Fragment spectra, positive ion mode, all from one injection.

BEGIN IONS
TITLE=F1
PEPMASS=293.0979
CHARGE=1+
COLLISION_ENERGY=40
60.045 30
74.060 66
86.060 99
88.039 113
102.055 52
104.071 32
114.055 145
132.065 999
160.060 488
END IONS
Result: [M+H]+, C10H16N2O8, C(=O)(O)CN(CCN(CC(=O)O)CC(=O)O)CC(=O)O, EDTA [level 2]. Retention time: 741 s.
Assigned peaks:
  60.045 C2H6NO+
  74.060 C3H8NO+
  86.060 C4H8NO+
  88.039 C3H6NO2+
  102.055 C4H8NO2+
  104.071 C4H10NO2+
  114.055 C5H8NO2+
  132.065 C5H10NO3+
  160.060 C6H10NO4+ (piece *CCN(CC(=O)O)CC(=O)O)

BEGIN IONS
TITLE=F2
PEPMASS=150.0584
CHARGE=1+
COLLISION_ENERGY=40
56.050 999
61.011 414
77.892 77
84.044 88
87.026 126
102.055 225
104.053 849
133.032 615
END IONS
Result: C5H11NO2S, seen as [M+H]+. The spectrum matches Methionine, CSCCC(N)C(=O)O (MSI level 2). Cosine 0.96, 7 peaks. Retention time: 745 s.
Assigned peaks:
  56.050 C3H6N+ (loss of C2H6O2S)
  61.011 C2H5S+ (loss of C3H7NO2)
  84.044 C4H6NO+ (loss of CH6OS)
  87.026 C4H7S+ (loss of CH5NO2)
  102.055 C4H8NO2+ (loss of CH4S)
  104.053 C4H10NS+ (loss of CH2O2)
  133.032 C5H9O2S+ (loss of NH3)

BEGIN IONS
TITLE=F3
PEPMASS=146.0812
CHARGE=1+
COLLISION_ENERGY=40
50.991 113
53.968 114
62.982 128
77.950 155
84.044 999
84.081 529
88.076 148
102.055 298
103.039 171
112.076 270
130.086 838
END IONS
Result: Ion formula C6H12NO3+; adduct and structure open. Retention time: 745 s.
Assigned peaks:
  84.044 C4H6NO+ (loss of C2H6O2)
  84.081 C5H10N+ (loss of CH2O3)
  88.076 C4H10NO+ (loss of C2H2O2)
  102.055 C4H8NO2+ (loss of C2H4O)
  103.039 C4H7O3+ (loss of C2H5N)

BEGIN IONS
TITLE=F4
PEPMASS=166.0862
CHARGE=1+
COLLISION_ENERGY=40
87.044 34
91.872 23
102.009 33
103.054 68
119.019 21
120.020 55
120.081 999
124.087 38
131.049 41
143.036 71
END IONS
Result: C9H11NO2, seen as [M+H]+; assigned to Phenylalanine, NC(Cc1ccccc1)C(=O)O. Likely class: Carboxylic acids and derivatives. Retention time: 747 s.
Chance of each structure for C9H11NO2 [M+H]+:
  Phenylalanine, NC(Cc1ccccc1)C(=O)O, p=92%
  other, p=8%
Assigned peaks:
  103.054 C8H7+ (loss of CH5NO2)
  120.081 C8H10N+ phenylalanine immonium
  131.049 C9H7O+ (loss of H2O + NH3)

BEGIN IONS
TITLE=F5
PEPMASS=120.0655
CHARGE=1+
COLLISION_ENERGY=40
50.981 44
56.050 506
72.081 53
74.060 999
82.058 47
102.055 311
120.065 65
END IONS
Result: Likely formula C4H9NO3 ([M+H]+, ion C4H10NO3+). Likely class: Carboxylic acids and derivatives. Retention time: 751 s.
Chance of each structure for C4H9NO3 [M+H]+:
  threonine, CC(O)C(N)C(=O)O, p=16%
  other, p=84%
Assigned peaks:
  56.050 C3H6N+ (loss of CH2O2 + H2O)
  74.060 C3H8NO+ (loss of CH2O2)
  102.055 C4H8NO2+ (loss of H2O)
  120.065 C4H10NO3+ precursor

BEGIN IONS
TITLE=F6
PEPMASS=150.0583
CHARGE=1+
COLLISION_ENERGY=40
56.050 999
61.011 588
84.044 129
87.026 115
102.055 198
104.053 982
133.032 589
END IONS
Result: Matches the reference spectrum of Methionine. Formula C5H11NO2S, ion [M+H]+, structure C(N)(CCSC)C(=O)O. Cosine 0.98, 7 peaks. Retention time: 757 s.
Assigned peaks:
  56.050 C3H6N+ (loss of C2H6O2S)
  61.011 C2H5S+ (loss of C3H7NO2)
  84.044 C4H6NO+ (loss of CH6OS)
  87.026 C4H7S+ (loss of CH5NO2)
  102.055 C4H8NO2+ (loss of CH4S)
  104.053 C4H10NS+ (loss of CH2O2)
  133.032 C5H9O2S+ (loss of NH3)

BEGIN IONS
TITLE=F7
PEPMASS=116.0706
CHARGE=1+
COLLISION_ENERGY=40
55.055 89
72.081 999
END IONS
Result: Ion formula C5H10NO2+; adduct and structure open. Retention time: 761 s.
Assigned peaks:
  55.055 C4H7+ (loss of CH3NO2)
  72.081 C4H10N+ (loss of CO2)

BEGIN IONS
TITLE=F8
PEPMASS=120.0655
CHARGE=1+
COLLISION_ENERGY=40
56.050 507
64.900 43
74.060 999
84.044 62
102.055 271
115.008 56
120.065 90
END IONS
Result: Likely formula C4H9NO3 ([M+H]+, ion C4H10NO3+). Likely class: Carboxylic acids and derivatives. Retention time: 763 s.
Chance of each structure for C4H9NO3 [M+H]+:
  threonine, CC(O)C(N)C(=O)O, p=16%
  other, p=84%
Assigned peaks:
  56.050 C3H6N+ (loss of CH2O2 + H2O)
  74.060 C3H8NO+ (loss of CH2O2)
  84.044 C4H6NO+ (loss of 2 H2O)
  102.055 C4H8NO2+ (loss of H2O)
  120.065 C4H10NO3+ precursor

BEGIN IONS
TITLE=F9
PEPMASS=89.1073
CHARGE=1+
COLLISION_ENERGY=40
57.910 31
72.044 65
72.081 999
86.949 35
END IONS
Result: Likely formula C4H12N2 ([M+H]+, ion C4H13N2+). Likely class: Organonitrogen compounds. Retention time: 763 s.
Chance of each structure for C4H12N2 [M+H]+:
  Putrescine, NCCCCN, p=34%
  other, p=66%
Assigned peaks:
  72.081 C4H10N+ (loss of NH3)

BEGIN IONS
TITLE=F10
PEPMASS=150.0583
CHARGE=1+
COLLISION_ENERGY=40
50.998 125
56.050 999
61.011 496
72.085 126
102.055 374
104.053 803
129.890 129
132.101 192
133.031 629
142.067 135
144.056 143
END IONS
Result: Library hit: Methionine; C5H11NO2S; [M+H]+; CSCCC(N)C(=O)O. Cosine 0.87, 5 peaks. Retention time: 769 s.
Assigned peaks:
  56.050 C3H6N+ (loss of C2H6O2S)
  61.011 C2H5S+ (loss of C3H7NO2)
  102.055 C4H8NO2+ (loss of CH4S)
  104.053 C4H10NS+ (loss of CH2O2)
  133.031 C5H9O2S+ (loss of NH3)

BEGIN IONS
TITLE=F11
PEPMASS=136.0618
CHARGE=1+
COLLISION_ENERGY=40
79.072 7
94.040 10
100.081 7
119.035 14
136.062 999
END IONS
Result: Ion formula C5H6N5+; adduct and structure open. Retention time: 771 s.
Assigned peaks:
  94.040 C4H4N3+ (loss of CH2N2)
  119.035 C5H3N4+ (loss of NH3)
  136.062 C5H6N5+ precursor

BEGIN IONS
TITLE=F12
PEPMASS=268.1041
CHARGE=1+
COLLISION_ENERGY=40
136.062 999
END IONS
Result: Ion formula C10H14N5O4+; adduct and structure open. Retention time: 771 s.
Chance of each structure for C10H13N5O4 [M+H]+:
  2-(hydroxymethyl)-5-(2-imino-1H-purin-9-yl)oxolane-3,4-diol, N=c1nc2c(c[nH]1)ncn2C1OC(CO)C(O)C1O, p=12%
  Adenosine, Nc1ncnc2c1ncn2C1OC(CO)C(O)C1O, p=9%
  2-(6-aminopurin-9-yl)oxane-3,4,5-triol, Nc1ncnc2c1ncn2C1OCC(O)C(O)C1O, p=5%
  2-(6-aminopurin-9-yl)-5-methoxyoxolane-3,4-diol, COC1OC(n2cnc3c(N)ncnc32)C(O)C1O, p=3%
  other, p=71%
Assigned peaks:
  136.062 C5H6N5+

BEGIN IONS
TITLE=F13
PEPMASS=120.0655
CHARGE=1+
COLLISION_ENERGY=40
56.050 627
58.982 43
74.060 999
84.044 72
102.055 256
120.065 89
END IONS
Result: Likely formula C4H9NO3 ([M+H]+, ion C4H10NO3+). Likely class: Carboxylic acids and derivatives. Retention time: 775 s.
Chance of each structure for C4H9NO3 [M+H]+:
  threonine, CC(O)C(N)C(=O)O, p=16%
  other, p=84%
Assigned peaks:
  56.050 C3H6N+ (loss of CH2O2 + H2O)
  74.060 C3H8NO+ (loss of CH2O2)
  84.044 C4H6NO+ (loss of 2 H2O)
  102.055 C4H8NO2+ (loss of H2O)
  120.065 C4H10NO3+ precursor

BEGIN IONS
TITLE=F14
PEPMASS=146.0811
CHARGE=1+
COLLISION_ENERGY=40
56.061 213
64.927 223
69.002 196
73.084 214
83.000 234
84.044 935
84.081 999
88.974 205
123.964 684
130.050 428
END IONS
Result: Ion formula C6H12NO3+; adduct and structure open. Retention time: 775 s.
Assigned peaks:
  84.044 C4H6NO+ (loss of C2H6O2)
  84.081 C5H10N+ (loss of CH2O3)
  130.050 C5H8NO3+ (loss of CH4)

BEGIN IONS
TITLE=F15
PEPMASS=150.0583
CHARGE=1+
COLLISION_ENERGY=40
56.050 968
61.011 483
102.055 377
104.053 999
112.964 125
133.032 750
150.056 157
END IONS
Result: Methionine, C5H11NO2S, [M+H]+, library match (level 2). SMILES CSCCC(N)C(=O)O. Belongs to Carboxylic acids and derivatives. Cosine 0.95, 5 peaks. Retention time: 781 s.
Assigned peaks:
  56.050 C3H6N+ (loss of C2H6O2S)
  61.011 C2H5S+ (loss of C3H7NO2)
  102.055 C4H8NO2+ (loss of CH4S)
  104.053 C4H10NS+ (loss of CH2O2)
  133.032 C5H9O2S+ (loss of NH3)
  150.056 C5H12NO2S+ precursor

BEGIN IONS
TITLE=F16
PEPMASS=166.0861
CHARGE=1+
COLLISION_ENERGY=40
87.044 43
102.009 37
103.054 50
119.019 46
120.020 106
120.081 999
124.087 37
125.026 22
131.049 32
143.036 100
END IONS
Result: C9H11NO2, seen as [M+H]+; assigned to Phenylalanine, NC(Cc1ccccc1)C(=O)O. Likely class: Carboxylic acids and derivatives. Retention time: 783 s.
Chance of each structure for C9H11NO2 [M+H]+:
  Phenylalanine, NC(Cc1ccccc1)C(=O)O, p=91%
  other, p=9%
Assigned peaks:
  87.044 C4H7O2+ (loss of C5H5N)
  103.054 C8H7+ (loss of CH5NO2)
  120.020 C7H4O2+•
  120.081 C8H10N+ phenylalanine immonium

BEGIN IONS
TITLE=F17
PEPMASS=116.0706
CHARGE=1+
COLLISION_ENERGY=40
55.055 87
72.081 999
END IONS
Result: Ion formula C5H10NO2+; adduct and structure open. Retention time: 785 s.
Assigned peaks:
  55.055 C4H7+ (loss of CH3NO2)
  72.081 C4H10N+ (loss of CO2)

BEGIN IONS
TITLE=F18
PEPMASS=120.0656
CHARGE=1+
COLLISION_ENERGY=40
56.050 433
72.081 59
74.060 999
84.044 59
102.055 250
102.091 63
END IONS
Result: Likely formula C4H9NO3 ([M+H]+, ion C4H10NO3+). Retention time: 787 s.
Chance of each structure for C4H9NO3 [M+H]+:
  threonine, CC(O)C(N)C(=O)O, p=16%
  other, p=84%
Assigned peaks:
  56.050 C3H6N+ (loss of CH2O2 + H2O)
  74.060 C3H8NO+ (loss of CH2O2)
  84.044 C4H6NO+ (loss of 2 H2O)
  102.055 C4H8NO2+ (loss of H2O)

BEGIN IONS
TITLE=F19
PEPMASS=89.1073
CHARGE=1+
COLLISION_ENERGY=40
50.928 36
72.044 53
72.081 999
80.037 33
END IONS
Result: Ion formula C4H13N2+; adduct and structure open. Likely class: Organonitrogen compounds. Retention time: 787 s.
Chance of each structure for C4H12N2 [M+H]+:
  Putrescine, NCCCCN, p=11%
  1,1-Dimethylethylenediamine, CN(C)CCN, p=4%
  N'-methylpropane-1,3-diamine, CNCCCN, p=3%
  other, p=82%
Assigned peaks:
  72.081 C4H10N+ (loss of NH3)

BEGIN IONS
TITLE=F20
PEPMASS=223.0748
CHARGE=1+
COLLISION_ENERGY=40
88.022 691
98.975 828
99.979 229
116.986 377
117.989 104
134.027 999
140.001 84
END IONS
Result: C7H14N2O4S, seen as [M+H]+; assigned to Cystathionine, NC(CCSCC(N)C(=O)O)C(=O)O. Likely class: Carboxylic acids and derivatives. Retention time: 789 s.
Chance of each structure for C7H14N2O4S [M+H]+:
  Cystathionine, NC(CCSCC(N)C(=O)O)C(=O)O, p=97%
  other, p=3%
Assigned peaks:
  88.022 C3H6NS+
  98.975 H3O4S+
  134.027 C4H8NO2S+ (loss of C3H7NO2)
  140.001 C2H6NO4S+ (loss of C5H9N)

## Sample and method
Species: Homo sapiens
Acquired on: Thermo Q Exactive Plus Orbitrap
Study design: Metabolomics of myeloid cells isolated from glioblastoma patients, comparing tumor-infiltrating cells with peripheral blood cells. The study examines the creatine pathway in tumor-associated myeloid cells.
Preparation in this study: CD163 magnetic bead isolation of myeloid cells, dried, reconstituted in 50% acetonitrile; HILIC XBridge Amide column, Q Exactive Plus, positive/negative polarity switching, m/z 70-850.
Clinical group: glioblastoma
Material: tumor-infiltrating myeloid cells
Run details: chromatography: HILIC; Water''s Xbridge amide (100 x 3mm, 3.5 um); treatment: Tumor
Study: Title: Myeloid cell-derived creatine in the hypoxic niche promotes glioblastoma growth
